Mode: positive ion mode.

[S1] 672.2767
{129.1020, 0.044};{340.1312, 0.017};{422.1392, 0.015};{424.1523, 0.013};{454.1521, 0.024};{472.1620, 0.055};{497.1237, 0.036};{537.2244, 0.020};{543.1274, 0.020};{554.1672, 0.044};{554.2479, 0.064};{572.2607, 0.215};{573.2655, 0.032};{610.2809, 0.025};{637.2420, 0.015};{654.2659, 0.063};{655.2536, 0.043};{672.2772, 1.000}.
Formula only (level 4): C31H38FN7O9, [M+H]+. Retention time: 101 s.
Fragment ions: 672.2772: C31H39FN7O9+ (precursor) | 654.2659: C31H37FN7O8+ (loss of H2O) | 637.2420: C31H34FN6O8+ (loss of H2O + NH3) | 554.1672: C26H25FN5O8+ | 543.1274: C23H20FN6O9+ | 497.1237: C26H22FO9+ | 472.1620: C22H23FN5O6+ | 454.1521: C22H21FN5O5+ | 422.1392: C24H21FNO5+ | 129.1020: C6H13N2O+

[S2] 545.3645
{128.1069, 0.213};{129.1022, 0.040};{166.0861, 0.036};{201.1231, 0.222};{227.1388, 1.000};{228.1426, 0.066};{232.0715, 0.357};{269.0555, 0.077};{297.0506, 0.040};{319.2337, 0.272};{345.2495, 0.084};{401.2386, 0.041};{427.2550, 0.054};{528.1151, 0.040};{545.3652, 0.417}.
Unknown. Retention time: 113 s.

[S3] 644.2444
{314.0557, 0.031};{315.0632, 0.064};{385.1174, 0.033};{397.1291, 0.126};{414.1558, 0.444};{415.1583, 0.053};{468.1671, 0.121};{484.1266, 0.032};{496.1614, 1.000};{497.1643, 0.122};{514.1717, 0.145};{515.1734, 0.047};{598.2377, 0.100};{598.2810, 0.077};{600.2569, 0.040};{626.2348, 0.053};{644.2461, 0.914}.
Formula only (level 4): C30H35F2N7O5S, [M+H]+. Retention time: 88 s.
Fragment ions: 644.2461: C30H36F2N7O5S+ (precursor) | 626.2348: C30H34F2N7O4S+ (loss of H2O) | 496.1614: C25H24F2N5O2S+

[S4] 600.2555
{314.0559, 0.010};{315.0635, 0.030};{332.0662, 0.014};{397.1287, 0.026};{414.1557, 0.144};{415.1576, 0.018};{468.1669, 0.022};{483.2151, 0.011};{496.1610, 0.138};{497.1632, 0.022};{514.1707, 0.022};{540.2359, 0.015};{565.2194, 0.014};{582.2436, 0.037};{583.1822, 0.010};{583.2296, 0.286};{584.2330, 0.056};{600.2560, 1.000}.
Formula only (level 4): C29H35F2N7O3S, [M+H]+. Retention time: 65 s.
Fragment ions: 600.2560: C29H36F2N7O3S+ (precursor) | 583.2296: C29H33F2N6O3S+ (loss of NH3) | 582.2436: C29H34F2N7O2S+ (loss of H2O) | 565.2194: C29H31F2N6O2S+ (loss of H2O + NH3) | 514.1707: C25H26F2N5O3S+ (loss of C4H10N2) | 496.1610: C25H24F2N5O2S+ | 468.1669: C24H24F2N5OS+ | 397.1287: C21H19F2N4S+ | 332.0662: C16H12F2N3OS+

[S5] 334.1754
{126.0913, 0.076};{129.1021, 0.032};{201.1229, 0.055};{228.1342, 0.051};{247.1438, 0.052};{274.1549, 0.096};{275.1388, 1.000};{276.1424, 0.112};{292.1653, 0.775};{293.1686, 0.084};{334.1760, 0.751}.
Ion C17H24N3O4+, likely [M+H]+ of C17H23N3O4; structure open. Confidence 0.93. Retention time: 63 s.
Fragment ions: 334.1760: C17H24N3O4+ (precursor) | 292.1653: C15H22N3O3+ (loss of C2H2O) | 275.1388: C15H19N2O3+ (loss of C2H5NO) | 274.1549: C15H20N3O2+ (loss of C2H4O2) | 247.1438: C14H19N2O2+ (loss of C3H5NO2) | 228.1342: C10H18N3O3+ | 126.0913: C7H12NO+

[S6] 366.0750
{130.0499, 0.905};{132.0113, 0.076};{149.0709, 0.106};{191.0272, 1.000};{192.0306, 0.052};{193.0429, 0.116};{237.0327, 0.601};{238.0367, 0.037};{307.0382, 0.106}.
Best ion formula, uncertain: C15H16N3O6S+. Confidence 0.51. Retention time: 68 s.
Fragment ions: 307.0382: C13H11N2O5S+ (loss of C2H5NO) | 237.0327: C10H9N2O3S+ | 193.0429: C9H9N2OS+ | 191.0272: C9H7N2OS+ | 149.0709: C8H9N2O+ | 132.0113: C4H6NO2S+ | 130.0499: C5H8NO3+

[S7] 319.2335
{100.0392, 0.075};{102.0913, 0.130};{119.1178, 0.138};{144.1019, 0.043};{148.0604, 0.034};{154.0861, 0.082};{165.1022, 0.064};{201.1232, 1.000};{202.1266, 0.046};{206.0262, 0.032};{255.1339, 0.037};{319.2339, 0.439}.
Ion C14H31N4O4+, likely [M+H]+ of C14H30N4O4; structure open. Confidence 0.91. Retention time: 78 s.
Possible structures for C14H30N4O4 [M+H]+ (probability): NCCCCCN(O)C(=O)CCC(=O)NCCCCCNO (in silico), p=0.15 | NCCCCCN(O)C(=O)CCC(=O)N(O)CCCCCN (in silico), p=0.06 | something else, p=0.79
Fragment ions: 319.2339: C14H31N4O4+ (precursor) | 165.1022: C9H13N2O+ | 154.0861: C8H12NO2+ | 144.1019: C7H14NO2+ | 119.1178: C5H15N2O+ | 102.0913: C5H12NO+ | 100.0392: C4H6NO2+

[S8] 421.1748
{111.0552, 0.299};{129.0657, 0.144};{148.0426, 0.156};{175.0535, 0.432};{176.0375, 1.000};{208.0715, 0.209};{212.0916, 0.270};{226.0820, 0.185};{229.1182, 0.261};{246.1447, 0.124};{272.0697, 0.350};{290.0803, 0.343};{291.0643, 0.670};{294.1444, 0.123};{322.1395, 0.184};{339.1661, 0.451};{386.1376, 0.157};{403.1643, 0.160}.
Ion C16H29N4O7S+, likely [M+H]+ of C16H28N4O7S; structure open. Confidence 1.00. Retention time: 104 s.
Fragment ions: 403.1643: C16H27N4O6S+ (loss of H2O) | 386.1376: C16H24N3O6S+ (loss of H2O + NH3) | 339.1661: C15H23N4O5+ (loss of CH6O2S) | 322.1395: C15H20N3O5+ (loss of CH9NO2S) | 294.1444: C14H20N3O4+ | 291.0643: C10H15N2O6S+ | 290.0803: C10H16N3O5S+ | 272.0697: C10H14N3O4S+ | 246.1447: C10H20N3O4+ | 229.1182: C10H17N2O4+ | 226.0820: C9H12N3O4+ | 212.0916: C10H14NO4+ | 208.0715: C9H10N3O3+ | 176.0375: C6H10NO3S+ | 148.0426: C5H10NO2S+ | 129.0657: C5H9N2O2+ | 111.0552: C5H7N2O+

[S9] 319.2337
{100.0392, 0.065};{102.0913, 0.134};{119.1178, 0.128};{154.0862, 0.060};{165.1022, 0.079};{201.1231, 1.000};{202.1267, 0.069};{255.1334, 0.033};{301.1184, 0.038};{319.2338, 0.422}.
Ion C14H31N4O4+, likely [M+H]+ of C14H30N4O4; structure open. Confidence 0.91. Retention time: 83 s.
Possible structures for C14H30N4O4 [M+H]+ (probability): NCCCCCN(O)C(=O)CCC(=O)NCCCCCNO (in silico), p=0.15 | NCCCCCN(O)C(=O)CCC(=O)N(O)CCCCCN (in silico), p=0.06 | something else, p=0.79
Fragment ions: 319.2338: C14H31N4O4+ (precursor) | 165.1022: C9H13N2O+ | 154.0862: C8H12NO2+ | 119.1178: C5H15N2O+ | 102.0913: C5H12NO+ | 100.0392: C4H6NO2+

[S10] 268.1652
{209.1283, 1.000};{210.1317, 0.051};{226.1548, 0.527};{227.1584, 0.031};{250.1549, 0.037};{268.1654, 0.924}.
Ion C13H22N3O3+, likely [M+H]+ of C13H21N3O3; structure open. Confidence 0.94. Retention time: 79 s.
Possible structures for C13H21N3O3 [M+H]+ (probability): CC(=O)NCCCCC1NC(=O)C2CCCN2C1=O (in silico), p=0.21 | something else, p=0.79
Fragment ions: 268.1654: C13H22N3O3+ (precursor) | 226.1548: C11H20N3O2+ (loss of C2H2O) | 209.1283: C11H17N2O2+ (loss of C2H5NO)

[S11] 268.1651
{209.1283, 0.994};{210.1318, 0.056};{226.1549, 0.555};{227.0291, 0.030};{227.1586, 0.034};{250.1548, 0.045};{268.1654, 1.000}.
Ion formula C13H22N3O3+; adduct and structure open. Class: Carboxylic acids and derivatives. Confidence 1.00. Retention time: 63 s.
Fragment ions: 268.1654: C13H22N3O3+ (precursor) | 250.1548: C13H20N3O2+ (loss of H2O) | 226.1549: C11H20N3O2+ (loss of C2H2O) | 209.1283: C11H17N2O2+ (loss of C2H5NO)

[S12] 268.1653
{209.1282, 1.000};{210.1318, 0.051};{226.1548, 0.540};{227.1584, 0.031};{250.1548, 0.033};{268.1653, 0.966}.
Ion formula C13H22N3O3+; adduct and structure open. Confidence 1.00. Retention time: 73 s.
Fragment ions: 268.1653: C13H22N3O3+ (precursor) | 226.1548: C11H20N3O2+ (loss of C2H2O) | 209.1282: C11H17N2O2+ (loss of C2H5NO)

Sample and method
Organism or sample type: Streptomyces sp.
MS platform: Q Exactive
Extract: methanol
Material: culture extract
Time: 14 days
Method: C18 reversed phase, positive mode DDA, Q Exactive
Medium: ISP-2 agar
Dataset: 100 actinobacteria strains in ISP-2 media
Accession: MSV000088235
